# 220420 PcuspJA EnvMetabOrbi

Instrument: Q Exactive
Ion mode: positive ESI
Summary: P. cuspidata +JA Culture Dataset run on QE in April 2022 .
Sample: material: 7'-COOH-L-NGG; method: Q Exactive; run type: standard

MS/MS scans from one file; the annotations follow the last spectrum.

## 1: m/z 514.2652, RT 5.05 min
84.0446: 29.3 [C4H6NO+]
93.0701: 48.2 [C7H9+]
95.0857: 20.9 [C7H11+]
109.1013: 33.1 [C8H13+]
114.0551: 39.6 [C5H8NO2+]
119.0857: 49.7 [C9H11+]
121.1013: 53.5
130.0501: 41.7 [C5H8NO3+]
137.0963: 93.3
142.0501: 64.2 [C6H8NO3+]
147.0806: 61.1 [C10H11O+]
149.0963: 43.2 [C10H13O+]
165.0913: 16.4 [C10H13O2+]
248.1283: 22.9 [C14H18NO3+]
266.1392: 31.0 [C14H20NO4+]
276.1233: 14.7 [C15H18NO4+]
284.1496: 100.0 [C14H22NO5+]
294.1337: 16.2 [C15H20NO5+]
312.1450: 17.5 [C15H22NO6+]
330.1553: 43.6 [C15H24NO7+ (C10H16O3 lost)]
478.2435: 14.0 [C25H36NO8+ (2 H2O lost)]
496.2545: 15.3 [C25H38NO9+ (H2O lost)]
## 2: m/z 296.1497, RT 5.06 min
84.0446: 28.5 [C4H6NO+]
93.0700: 40.8 [C7H9+]
95.0856: 3.1
107.0858: 6.7 [C8H11+ (C7H11NO5 lost)]
114.0551: 27.1 [C5H8NO2+ (C10H14O3 lost)]
119.0857: 2.9
121.0650: 9.0 [C8H9O+ (C7H13NO4 lost)]
121.1013: 51.6
130.0500: 30.1 [C5H8NO3+ (C10H14O2 lost)]
131.0858: 16.4 [C10H11+ (C5H11NO5 lost)]
135.0807: 7.3 [C9H11O+ (C6H11NO4 lost)]
137.0962: 19.7
142.0501: 29.5 [C6H8NO3+ (C9H14O2 lost)]
149.0963: 100.0 [C10H13O+ (C5H9NO4 lost)]
156.0655: 2.8
182.0813: 8.6 [C9H12NO3+ (C6H10O2 lost)]
222.1127: 13.0 [C12H16NO3+ (C3H6O2 lost)]
232.1325: 5.0
250.1440: 18.5 [C14H20NO3+ (CH2O2 lost)]
260.1281: 4.2 [C15H18NO3+ (2 H2O lost)]
278.1389: 24.9 [C15H20NO4+ (H2O lost)]
296.1514: 4.9 [C15H22NO5+ (precursor)]
## 3: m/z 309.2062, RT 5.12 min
81.0701: 30.4 [C6H9+]
85.0650: 24.5 [C5H9O+]
93.0701: 22.6 [C7H9+]
97.0650: 100.0 [C6H9O+]
107.0857: 12.6 [C8H11+]
109.0650: 45.8 [C7H9O+]
119.0857: 19.2 [C9H11+ (C9H18O4 lost)]
121.1014: 12.7
137.0964: 15.9
145.1014: 20.9 [C11H13+ (C7H16O4 lost)]
157.1014: 17.2 [C12H13+ (C6H16O4 lost)]
159.1170: 15.4 [C12H15+ (C6H14O4 lost)]
163.1121: 16.8 [C11H15O+ (C7H14O3 lost)]
175.1119: 40.9 [C12H15O+ (C6H14O3 lost)]
179.0707: 15.8 [C10H11O3+ (C8H18O lost)]
180.0738: 25.5
187.1119: 38.1
205.1226: 35.4 [C13H17O2+ (C5H12O2 lost)]
261.1856: 16.8 [C17H25O2+ (CH4O2 lost)]
273.1853: 30.7 [C18H25O2+ (2 H2O lost)]
291.1957: 47.1 [C18H27O3+ (H2O lost)]
309.2062: 76.3 [C18H29O4+ (precursor)]
## 4: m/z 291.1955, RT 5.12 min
81.0701: 36.5 [C6H9+]
85.0649: 16.9 [C5H9O+]
93.0699: 53.7 [C7H9+ (C11H18O3 lost)]
95.0491: 29.7 [C6H7O+ (C12H20O2 lost)]
95.0854: 18.8 [C7H11+ (C11H16O3 lost)]
97.0650: 28.7 [C6H9O+ (C12H18O2 lost)]
107.0855: 26.5 [C8H11+ (C10H16O3 lost)]
109.0647: 16.2 [C7H9O+ (C11H18O2 lost)]
119.0857: 28.0 [C9H11+ (C9H16O3 lost)]
121.1014: 26.2
133.1011: 18.8 [C10H13+ (C8H14O3 lost)]
135.0806: 26.8 [C9H11O+ (C9H16O2 lost)]
137.0960: 20.5
145.1017: 42.4 [C11H13+ (C7H14O3 lost)]
149.0963: 19.8 [C10H13O+ (C8H14O2 lost)]
157.1012: 25.1 [C12H13+ (C6H14O3 lost)]
161.0964: 17.9 [C11H13O+ (C7H14O2 lost)]
163.1121: 100.0 [C11H15O+ (C7H12O2 lost)]
187.1121: 20.1 [C13H15O+ (C5H12O2 lost)]
205.1222: 21.1 [C13H17O2+ (C5H10O lost)]
273.1489: 17.6
273.1854: 47.6 [C18H25O2+ (H2O lost)]
## 5: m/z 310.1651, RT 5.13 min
79.0545: 2.7
81.0701: 19.1 [C6H9+]
84.0446: 29.4 [C4H6NO+]
93.0700: 2.1
101.0598: 21.3 [C5H9O2+]
105.0700: 6.6 [C8H9+]
113.0598: 7.0 [C6H9O2+ (C10H15NO3 lost)]
114.0551: 59.0 [C5H8NO2+ (C11H16O3 lost)]
121.1013: 12.1
130.0500: 18.1 [C5H8NO3+ (C11H16O2 lost)]
139.1118: 3.2
142.0501: 100.0 [C6H8NO3+ (C10H16O2 lost)]
151.1119: 2.5
163.1119: 7.5 [C11H15O+ (C5H9NO4 lost)]
198.1126: 4.4 [C10H16NO3+ (C6H8O2 lost)]
210.1127: 32.4 [C11H16NO3+ (C5H8O2 lost)]
250.1441: 4.3 [C14H20NO3+ (C2H4O2 lost)]
268.1547: 9.5 [C14H22NO4+ (C2H2O lost)]
310.1652: 23.6 [C16H24NO5+ (precursor)]
## 6: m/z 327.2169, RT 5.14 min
81.0701: 19.5 [C6H9+]
85.0650: 14.8 [C5H9O+]
93.0700: 11.6 [C7H9+]
95.0493: 9.6 [C6H7O+]
97.0650: 45.8 [C6H9O+]
107.0857: 10.3 [C8H11+]
109.0650: 100.0 [C7H9O+]
114.0551: 10.2
119.0856: 12.2 [C9H11+]
121.1013: 9.1
135.0806: 16.2 [C9H11O+ (C9H20O4 lost)]
137.0963: 15.1
142.0500: 21.5
145.1013: 8.9 [C11H13+ (C7H18O5 lost)]
163.1120: 14.6 [C11H15O+ (C7H16O4 lost)]
195.1378: 8.4 [C12H19O2+ (C6H12O3 lost)]
205.1227: 18.1
210.1129: 8.7
273.1853: 9.8 [C18H25O2+ (3 H2O lost)]
291.1957: 18.2 [C18H27O3+ (2 H2O lost)]
309.2065: 27.7 [C18H29O4+ (H2O lost)]
310.1652: 8.7
## 7: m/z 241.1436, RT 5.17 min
81.0701: 29.1 [C6H9+ (C7H12O4 lost)]
85.0650: 19.2 [C5H9O+ (C8H12O3 lost)]
93.0700: 30.3 [C7H9+ (C6H12O4 lost)]
95.0493: 47.0 [C6H7O+ (C7H14O3 lost)]
97.0650: 41.0 [C6H9O+ (C7H12O3 lost)]
99.0442: 54.0 [C5H7O2+ (C8H14O2 lost)]
107.0857: 20.1 [C8H11+ (C5H10O4 lost)]
109.0650: 86.7 [C7H9O+ (C6H12O3 lost)]
109.1013: 43.9 [C8H13+ (C5H8O4 lost)]
115.0391: 22.3 [C5H7O3+ (C8H14O lost)]
119.0857: 35.7 [C9H11+ (C4H10O4 lost)]
125.0963: 75.2 [C8H13O+ (C5H8O3 lost)]
137.0599: 51.6 [C8H9O2+ (C5H12O2 lost)]
137.0963: 100.0
145.1013: 29.3 [C11H13+ (C2H8O4 lost)]
155.1068: 62.5 [C9H15O2+ (C4H6O2 lost)]
159.1171: 20.0 [C12H15+ (CH6O4 lost)]
163.1121: 32.3 [C11H15O+ (C2H6O3 lost)]
177.1275: 17.0 [C12H17O+ (CH2O2 + H2O lost)]
193.1225: 27.6 [C12H17O2+ (CH4O2 lost)]
205.1226: 48.6 [C13H17O2+ (2 H2O lost)]
223.1331: 29.1 [C13H19O3+ (H2O lost)]
## 8: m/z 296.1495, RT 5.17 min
84.0446: 31.7 [C4H6NO+]
91.0543: 3.0
93.0700: 46.0 [C7H9+]
107.0856: 6.4 [C8H11+ (C7H11NO5 lost)]
109.1011: 3.2
114.0551: 28.6 [C5H8NO2+ (C10H14O3 lost)]
121.0649: 10.5 [C8H9O+ (C7H13NO4 lost)]
121.1013: 56.7
130.0500: 30.9 [C5H8NO3+ (C10H14O2 lost)]
131.0857: 17.7 [C10H11+ (C5H11NO5 lost)]
137.0962: 17.2
142.0500: 31.5 [C6H8NO3+ (C9H14O2 lost)]
149.0963: 100.0 [C10H13O+ (C5H9NO4 lost)]
156.0659: 2.5
182.0813: 9.2 [C9H12NO3+ (C6H10O2 lost)]
184.0597: 2.9
222.1127: 11.6 [C12H16NO3+ (C3H6O2 lost)]
232.1334: 4.5 [C14H18NO2+ (CH2O2 + H2O lost)]
250.1439: 19.1 [C14H20NO3+ (CH2O2 lost)]
260.1281: 3.8
278.1391: 23.6 [C15H20NO4+ (H2O lost)]
296.1490: 4.3 [C15H22NO5+ (precursor)]
## 9: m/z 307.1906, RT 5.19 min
81.0701: 43.6 [C6H9+]
93.0700: 18.3 [C7H9+]
97.0649: 38.2 [C6H9O+]
107.0858: 19.3 [C8H11+]
109.0650: 18.2 [C7H9O+ (C11H18O3 lost)]
119.0857: 30.6 [C9H11+ (C9H16O4 lost)]
123.0806: 43.2 [C8H11O+ (C10H16O3 lost)]
131.0856: 27.8 [C10H11+ (C8H16O4 lost)]
137.0962: 45.3
143.0858: 20.7 [C11H11+ (C7H16O4 lost)]
159.1169: 29.0 [C12H15+ (C6H12O4 lost)]
161.0959: 24.9 [C11H13O+ (C7H14O3 lost)]
165.0912: 57.4 [C10H13O2+ (C8H14O2 lost)]
166.0991: 96.7 [C10H14O2+•]
179.1068: 49.1 [C11H15O2+ (C7H12O2 lost)]
185.1325: 18.3 [C14H17+ (C4H10O4 lost)]
197.1170: 24.5 [C11H17O3+ (C7H10O lost)]
219.1384: 19.9 [C14H19O2+ (C4H8O2 lost)]
229.1590: 36.0 [C16H21O+ (C2H6O3 lost)]
247.1693: 50.0 [C16H23O2+ (C2H4O2 lost)]
289.1810: 21.2 [C18H25O3+ (H2O lost)]
307.1902: 100.0 [C18H27O4+ (precursor)]
## 10: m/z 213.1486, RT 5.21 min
81.0702: 3.3
85.0650: 5.5 [C5H9O+ (C7H12O2 lost)]
93.0700: 3.0
107.0857: 10.1 [C8H11+ (C4H10O3 lost)]
109.0650: 100.0 [C7H9O+ (C5H12O2 lost)]
109.1013: 3.5
113.0598: 24.7 [C6H9O2+ (C6H12O lost)]
119.0857: 28.0 [C9H11+ (C3H10O3 lost)]
135.1169: 3.1
137.0963: 49.1
159.1171: 7.4 [C12H15+ (3 H2O lost)]
165.1277: 3.2
177.1276: 6.2 [C12H17O+ (2 H2O lost)]
183.1382: 12.5 [C11H19O2+ (CH2O lost)]
195.1382: 16.5 [C12H19O2+ (H2O lost)]
## 11: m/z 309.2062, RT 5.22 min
81.0701: 18.0 [C6H9+]
85.0650: 18.1 [C5H9O+]
93.0700: 19.8 [C7H9+]
97.0649: 100.0 [C6H9O+]
109.0649: 19.1 [C7H9O+]
119.0856: 10.7 [C9H11+ (C9H18O4 lost)]
121.1013: 9.6
133.1013: 8.8 [C10H13+ (C8H16O4 lost)]
137.0962: 8.9
145.1013: 15.1 [C11H13+ (C7H16O4 lost)]
157.1014: 12.1 [C12H13+ (C6H16O4 lost)]
159.1170: 10.5 [C12H15+ (C6H14O4 lost)]
163.1118: 12.0 [C11H15O+ (C7H14O3 lost)]
175.1119: 30.1 [C12H15O+ (C6H14O3 lost)]
187.1119: 28.9
203.1432: 12.2 [C14H19O+ (C4H10O3 lost)]
205.1225: 23.4 [C13H17O2+ (C5H12O2 lost)]
261.1853: 14.2 [C17H25O2+ (CH4O2 lost)]
273.1851: 25.9 [C18H25O2+ (2 H2O lost)]
279.1957: 11.7 [C17H27O3+ (CH2O lost)]
291.1957: 36.3 [C18H27O3+ (H2O lost)]
309.2061: 57.1 [C18H29O4+ (precursor)]
## 12: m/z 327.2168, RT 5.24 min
81.0701: 22.0 [C6H9+]
85.0650: 18.5 [C5H9O+]
93.0700: 18.2 [C7H9+]
97.0649: 73.1 [C6H9O+]
107.0856: 8.6 [C8H11+]
109.0649: 100.0 [C7H9O+]
119.0856: 10.6 [C9H11+]
127.0755: 11.6 [C7H11O2+]
135.0805: 14.1 [C9H11O+ (C9H20O4 lost)]
137.0962: 13.6
145.1013: 11.0 [C11H13+ (C7H18O5 lost)]
159.1170: 9.0 [C12H15+ (C6H16O5 lost)]
163.1119: 13.5 [C11H15O+ (C7H16O4 lost)]
175.1119: 19.3 [C12H15O+ (C6H16O4 lost)]
187.1119: 17.8
195.1380: 10.4 [C12H19O2+ (C6H12O3 lost)]
205.1225: 24.5
261.1851: 11.5 [C17H25O2+ (CH6O3 lost)]
273.1852: 18.6 [C18H25O2+ (3 H2O lost)]
279.1957: 9.3 [C17H27O3+ (CH4O2 lost)]
291.1956: 31.0 [C18H27O3+ (2 H2O lost)]
309.2062: 62.6 [C18H29O4+ (H2O lost)]
## 13: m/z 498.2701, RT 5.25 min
75.0445: 14.4 [C3H7O2+]
84.0446: 29.9 [C4H6NO+]
91.0544: 8.8 [C7H7+]
93.0700: 82.2 [C7H9+]
95.0857: 4.5 [C7H11+]
102.0550: 18.3 [C4H8NO2+]
109.1014: 4.0
111.0807: 8.9 [C7H11O+]
121.1013: 54.0
130.0501: 70.2 [C5H8NO3+]
131.0857: 4.5 [C10H11+]
148.0606: 100.0 [C5H10NO4+]
149.0963: 37.2 [C10H13O+]
160.0604: 3.9
167.1068: 13.3 [C10H15O2+]
250.1438: 5.8 [C14H20NO3+]
268.1548: 21.5 [C14H22NO4+]
296.1501: 14.3 [C15H22NO5+]
314.1604: 55.6 [C15H24NO6+ (C10H16O3 lost)]
332.1707: 26.9 [C15H26NO7+ (C10H14O2 lost)]
480.2581: 4.1
498.2697: 45.7 [C25H40NO9+ (precursor)]
## 14: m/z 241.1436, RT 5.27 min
81.0701: 39.8 [C6H9+ (C7H12O4 lost)]
85.0650: 26.2 [C5H9O+ (C8H12O3 lost)]
93.0701: 24.8 [C7H9+ (C6H12O4 lost)]
95.0493: 43.7 [C6H7O+ (C7H14O3 lost)]
97.0650: 40.7 [C6H9O+ (C7H12O3 lost)]
99.0442: 46.9 [C5H7O2+ (C8H14O2 lost)]
107.0857: 26.0 [C8H11+ (C5H10O4 lost)]
109.0650: 68.1 [C7H9O+ (C6H12O3 lost)]
109.1014: 43.0 [C8H13+ (C5H8O4 lost)]
115.0390: 22.7 [C5H7O3+ (C8H14O lost)]
119.0858: 36.8 [C9H11+ (C4H10O4 lost)]
121.1014: 19.8
125.0963: 68.8 [C8H13O+ (C5H8O3 lost)]
137.0599: 53.4 [C8H9O2+ (C5H12O2 lost)]
137.0962: 100.0
145.1016: 29.1 [C11H13+ (C2H8O4 lost)]
155.1069: 58.2 [C9H15O2+ (C4H6O2 lost)]
159.1172: 26.2 [C12H15+ (CH6O4 lost)]
163.1119: 26.0 [C11H15O+ (C2H6O3 lost)]
193.1225: 27.5 [C12H17O2+ (CH4O2 lost)]
205.1227: 49.6 [C13H17O2+ (2 H2O lost)]
223.1330: 26.0 [C13H19O3+ (H2O lost)]
## 15: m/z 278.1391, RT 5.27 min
79.0545: 4.7 [C6H7+ (C9H13NO4 lost)]
84.0447: 32.3 [C4H6NO+ (C11H14O3 lost)]
91.0544: 5.7 [C7H7+ (C8H13NO4 lost)]
93.0701: 47.1 [C7H9+ (C8H11NO4 lost)]
95.0492: 3.9
95.0853: 4.4 [C7H11+ (C8H9NO4 lost)]
105.0699: 4.0 [C8H9+ (C7H11NO4 lost)]
107.0859: 10.9 [C8H11+ (C7H9NO4 lost)]
109.1014: 4.0
114.0552: 26.3 [C5H8NO2+ (C10H12O2 lost)]
121.0650: 20.8 [C8H9O+ (C7H11NO3 lost)]
121.1013: 70.6
130.0502: 34.4 [C5H8NO3+ (C10H12O lost)]
131.0857: 20.5 [C10H11+ (C5H9NO4 lost)]
137.0964: 16.6
142.0500: 27.6 [C6H8NO3+ (C9H12O lost)]
149.0964: 100.0 [C10H13O+ (C5H7NO3 lost)]
182.0813: 6.6 [C9H12NO3+ (C6H8O lost)]
222.1131: 4.5 [C12H16NO3+ (C3H4O lost)]
250.1445: 5.6 [C14H20NO3+ (CO lost)]
260.1287: 5.8 [C15H18NO3+ (H2O lost)]
278.1392: 40.0 [C15H20NO4+ (precursor)]
## 16: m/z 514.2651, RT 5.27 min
84.0447: 14.0 [C4H6NO+]
93.0701: 53.2 [C7H9+]
109.1017: 9.8 [C8H13+]
114.0552: 10.8 [C5H8NO2+]
119.0857: 30.2 [C9H11+]
121.1013: 57.6
130.0500: 17.1 [C5H8NO3+]
133.1012: 9.6 [C10H13+]
137.0963: 43.4
142.0502: 23.3 [C6H8NO3+]
147.0806: 92.8 [C10H11O+]
148.0603: 15.4 [C5H10NO4+]
149.0962: 100.0 [C10H13O+]
161.0963: 22.0 [C11H13O+]
220.1330: 14.1 [C13H18NO2+]
248.1287: 21.6 [C14H18NO3+]
266.1394: 45.5 [C14H20NO4+]
290.1385: 11.3 [C16H20NO4+]
294.1342: 19.2 [C15H20NO5+]
308.1499: 18.5 [C16H22NO5+]
414.2285: 16.9 [C24H32NO5+ (CH8O5 lost)]
478.2443: 15.6 [C25H36NO8+ (2 H2O lost)]
## 17: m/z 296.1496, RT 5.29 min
79.0546: 2.5
84.0446: 31.7 [C4H6NO+]
91.0543: 3.3
93.0700: 46.2 [C7H9+]
105.0700: 2.5
107.0857: 5.3 [C8H11+ (C7H11NO5 lost)]
114.0551: 30.8 [C5H8NO2+ (C10H14O3 lost)]
121.0650: 9.5 [C8H9O+ (C7H13NO4 lost)]
121.1013: 58.9
130.0500: 32.0 [C5H8NO3+ (C10H14O2 lost)]
131.0857: 18.8 [C10H11+ (C5H11NO5 lost)]
137.0963: 18.3
142.0501: 33.0 [C6H8NO3+ (C9H14O2 lost)]
149.0963: 100.0 [C10H13O+ (C5H9NO4 lost)]
182.0815: 9.8 [C9H12NO3+ (C6H10O2 lost)]
184.0605: 2.5
222.1128: 13.3 [C12H16NO3+ (C3H6O2 lost)]
232.1335: 5.2 [C14H18NO2+ (CH2O2 + H2O lost)]
250.1440: 22.6 [C14H20NO3+ (CH2O2 lost)]
260.1286: 4.0
278.1391: 27.2 [C15H20NO4+ (H2O lost)]
296.1504: 4.2 [C15H22NO5+ (precursor)]
## 18: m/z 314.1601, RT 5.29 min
75.0444: 16.9 [C3H7O2+]
81.0703: 3.1 [C6H9+]
84.0446: 31.8 [C4H6NO+]
91.0543: 4.4 [C7H7+]
93.0700: 76.9 [C7H9+]
95.0493: 2.7 [C6H7O+]
95.0858: 2.0 [C7H11+]
102.0551: 19.3 [C4H8NO2+]
107.0856: 2.2 [C8H11+]
111.0806: 11.0 [C7H11O+]
121.1013: 50.1
130.0500: 46.7 [C5H8NO3+ (C10H16O3 lost)]
135.1168: 3.4
139.1118: 2.8 [C9H15O+ (C6H9NO5 lost)]
148.0606: 100.0 [C5H10NO4+ from *NC(CCC(=O)O)C(=O)O]
149.0964: 6.2 [C10H13O+ (C5H11NO5 lost)]
167.1071: 2.6 [C10H15O2+ from *CC=C(C)CCC=C(C)C(=O)O]
251.1478: 3.9
314.1603: 16.5 [C15H24NO6+ (precursor)]
## 19: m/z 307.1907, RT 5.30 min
81.0702: 14.1 [C6H9+]
93.0700: 24.6 [C7H9+]
95.0856: 9.3 [C7H11+]
97.0647: 9.5 [C6H9O+]
107.0857: 100.0 [C8H11+]
119.0858: 14.6 [C9H11+ (C9H16O4 lost)]
123.0805: 16.3 [C8H11O+ (C10H16O3 lost)]
137.0962: 16.4
151.0755: 11.8 [C9H11O2+ (C9H16O2 lost)]
159.1174: 8.2 [C12H15+ (C6H12O4 lost)]
161.0964: 24.1 [C11H13O+ (C7H14O3 lost)]
163.0756: 12.2 [C10H11O2+ (C8H16O2 lost)]
165.0911: 19.0 [C10H13O2+ (C8H14O2 lost)]
166.0990: 23.2 [C10H14O2+•]
179.1068: 48.9 [C11H15O2+ (C7H12O2 lost)]
203.1067: 23.6 [C13H15O2+ (C5H12O2 lost)]
221.1176: 89.5 [C13H17O3+ (C5H10O lost)]
229.1586: 11.2 [C16H21O+ (C2H6O3 lost)]
247.1696: 12.1 [C16H23O2+ (C2H4O2 lost)]
277.1804: 9.1 [C17H25O3+ (CH2O lost)]
289.1802: 34.3 [C18H25O3+ (H2O lost)]
307.1906: 97.2 [C18H27O4+ (precursor)]
## 20: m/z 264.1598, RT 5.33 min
84.0445: 11.2 [C4H6NO+ (C11H16O2 lost)]
93.0699: 12.6 [C7H9+ (C8H13NO3 lost)]
107.0855: 15.2 [C8H11+ (C7H11NO3 lost)]
114.0550: 17.1 [C5H8NO2+ (C10H14O lost)]
130.0500: 11.6 [C5H8NO3+ (C10H14 lost)]
135.1168: 100.0 [C10H15+ (C5H7NO3 lost)]
142.0499: 22.6 [C6H8NO3+ (C9H14 lost)]
264.1595: 21.5 [C15H22NO3+ (precursor)]
## 21: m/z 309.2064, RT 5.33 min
81.0701: 38.2 [C6H9+]
85.0650: 25.0 [C5H9O+]
93.0700: 32.1 [C7H9+]
95.0856: 16.5 [C7H11+]
97.0649: 100.0 [C6H9O+]
107.0856: 21.8 [C8H11+]
109.0649: 20.3 [C7H9O+]
119.0857: 21.1 [C9H11+ (C9H18O4 lost)]
121.1012: 22.2
137.0963: 21.0
145.1013: 28.2 [C11H13+ (C7H16O4 lost)]
157.1014: 23.3 [C12H13+ (C6H16O4 lost)]
159.1169: 18.7 [C12H15+ (C6H14O4 lost)]
163.1120: 22.6 [C11H15O+ (C7H14O3 lost)]
175.1119: 56.8 [C12H15O+ (C6H14O3 lost)]
187.1120: 54.1
205.1225: 48.1 [C13H17O2+ (C5H12O2 lost)]
255.1749: 15.4 [C18H23O+ (3 H2O lost)]
261.1852: 25.7 [C17H25O2+ (CH4O2 lost)]
273.1851: 48.9 [C18H25O2+ (2 H2O lost)]
291.1956: 68.5 [C18H27O3+ (H2O lost)]
309.2061: 90.3 [C18H29O4+ (precursor)]
## 22: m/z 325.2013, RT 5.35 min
81.0701: 21.5 [C6H9+]
93.0700: 20.1 [C7H9+]
107.0857: 35.2 [C8H11+]
109.0649: 85.7 [C7H9O+]
119.0857: 15.5 [C9H11+]
123.0805: 25.0 [C8H11O+]
133.1013: 14.5 [C10H13+ (C8H16O5 lost)]
137.0962: 17.6
151.0756: 46.9 [C9H11O2+ (C9H18O3 lost)]
161.0963: 18.1 [C11H13O+ (C7H16O4 lost)]
163.0756: 26.5 [C10H11O2+ (C8H18O3 lost)]
165.0911: 18.7 [C10H13O2+ (C8H16O3 lost)]
166.0990: 23.9 [C10H14O2+•]
179.1068: 40.6 [C11H15O2+ (C7H14O3 lost)]
203.1070: 15.8
221.1175: 44.8 [C13H17O3+ (C5H12O2 lost)]
229.1590: 16.3 [C16H21O+ (C2H8O4 lost)]
247.1694: 20.3 [C16H23O2+ (C2H6O3 lost)]
249.1486: 16.5 [C15H21O3+ (C3H8O2 lost)]
289.1800: 40.2 [C18H25O3+ (2 H2O lost)]
307.1907: 100.0 [C18H27O4+ (H2O lost)]
325.1995: 18.7 [C18H29O5+ (precursor)]
## 23: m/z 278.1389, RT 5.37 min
79.0546: 4.5 [C6H7+ (C9H13NO4 lost)]
84.0446: 35.9 [C4H6NO+ (C11H14O3 lost)]
91.0544: 6.5 [C7H7+ (C8H13NO4 lost)]
93.0700: 60.7 [C7H9+ (C8H11NO4 lost)]
95.0856: 3.4
105.0700: 4.1 [C8H9+ (C7H11NO4 lost)]
107.0856: 12.4 [C8H11+ (C7H9NO4 lost)]
114.0551: 31.5 [C5H8NO2+ (C10H12O2 lost)]
121.0650: 16.2 [C8H9O+ (C7H11NO3 lost)]
121.1013: 83.1
123.0804: 3.7
130.0500: 34.6 [C5H8NO3+ (C10H12O lost)]
131.0856: 22.1 [C10H11+ (C5H9NO4 lost)]
137.0961: 13.6
142.0500: 28.6 [C6H8NO3+ (C9H12O lost)]
149.0963: 100.0 [C10H13O+ (C5H7NO3 lost)]
182.0815: 9.4 [C9H12NO3+ (C6H8O lost)]
204.1395: 3.0
222.1128: 7.0 [C12H16NO3+ (C3H4O lost)]
232.1339: 3.4
250.1443: 5.6 [C14H20NO3+ (CO lost)]
278.1391: 32.3 [C15H20NO4+ (precursor)]
## 24: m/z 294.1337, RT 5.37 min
84.0446: 29.0 [C4H6NO+]
91.0543: 9.0 [C7H7+]
93.0700: 7.0 [C7H9+]
105.0702: 2.6
107.0857: 3.0
109.1014: 2.5
114.0551: 44.1 [C5H8NO2+ (C10H12O3 lost)]
117.0699: 2.5
119.0856: 63.5 [C9H11+ (C6H9NO5 lost)]
121.1013: 7.8
130.0500: 10.2 [C5H8NO3+ (C10H12O2 lost)]
135.0805: 21.3 [C9H11O+ (C6H9NO4 lost)]
137.0962: 5.5
142.0500: 47.8 [C6H8NO3+ (C9H12O2 lost)]
147.0806: 100.0 [C10H11O+ (C5H9NO4 lost)]
153.0911: 4.5 [C9H13O2+ (C6H7NO3 lost)]
158.0814: 3.1
165.0912: 28.2 [C10H13O2+ (C5H7NO3 lost)]
165.1276: 5.4 [C11H17O+ (C4H3NO4 lost)]
248.1283: 7.0 [C14H18NO3+ (CH2O2 lost)]
276.1233: 18.9 [C15H18NO4+ (H2O lost)]
294.1346: 8.6 [C15H20NO5+ (precursor)]
## 25: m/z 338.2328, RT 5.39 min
75.0446: 2.1
81.0702: 2.4
93.0701: 14.8 [C7H9+]
107.0857: 2.4
111.0806: 3.4
114.0550: 3.2
121.1012: 19.8
125.0966: 2.7
130.0501: 2.1
137.0963: 2.9
139.1119: 2.4
143.1075: 2.4
145.1015: 2.1
149.0965: 3.6
150.1284: 2.8
162.0343: 2.1
178.1226: 5.1 [C11H16NO+ (C8H16O3 lost)]
196.1334: 100.0 [C11H18NO2+ (C8H14O2 lost)]
276.1771: 2.8
292.1116: 8.2
310.1236: 9.8
338.2335: 9.3 [C19H32NO4+ (precursor)]

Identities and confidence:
1 (514.2652): The ion is C25H40NO10+.
2 (296.1497): The ion is C15H22NO5+. Confidence 1.00.
3 (309.2062): The ion is C18H29O4+. Confidence 0.99.
4 (291.1955): The ion is C18H27O3+. Possibly an in-source product of 3.
5 (310.1651): The ion is C16H24NO5+. Class: Carboxylic acids and derivatives.
6 (327.2169): The ion is C18H31O5+.
7 (241.1436): Likely formula C13H20O4 ([M+H]+, ion C13H21O4+).
8 (296.1495): The ion is C15H22NO5+.
9 (307.1906): The ion is C18H27O4+. Confidence 0.98.
10 (213.1486): The ion is C12H21O3+.
11 (309.2062): The ion is C18H29O4+. Confidence 0.99.
12 (327.2168): The ion is C18H31O5+. Confidence 0.96.
13 (498.2701): The ion is C25H40NO9+. Class: Carboxylic acids and derivatives.
14 (241.1436): The ion is C13H21O4+.
15 (278.1391): The ion is C15H20NO4+.
16 (514.2651): The ion is C25H40NO10+. Confidence 0.99.
17 (296.1496): The ion is C15H22NO5+. Confidence 1.00.
18 (314.1601): Level 2: C15H23NO6 | [M+H]+ | CC(=CCNC(CCC(=O)O)C(=O)O)CCC=C(C)C(=O)O Possibly an in-source product of 13.
19 (307.1907): The ion is C18H27O4+.
20 (264.1598): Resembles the [M+H]+ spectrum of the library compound (CC1=C(CN2CCCC2C(=O)O)C(C)(C)CC=C1, m/z 250.1802); the precursor differs by +O -H2. (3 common, 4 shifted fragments) Formula C15H21NO3, [M+H]+. Probably CH2 oxidized to a carbonyl; the site is not known. Treat the relationship as a lead only.
21 (309.2064): The ion is C18H29O4+. Confidence 0.99.
22 (325.2013): The ion is C18H29O5+.
23 (278.1389): The ion is C15H20NO4+. Confidence 1.00.
24 (294.1337): The ion is C15H20NO5+. Class: Carboxylic acids and derivatives. Confidence 1.00.
25 (338.2328): The ion is C19H32NO4+.
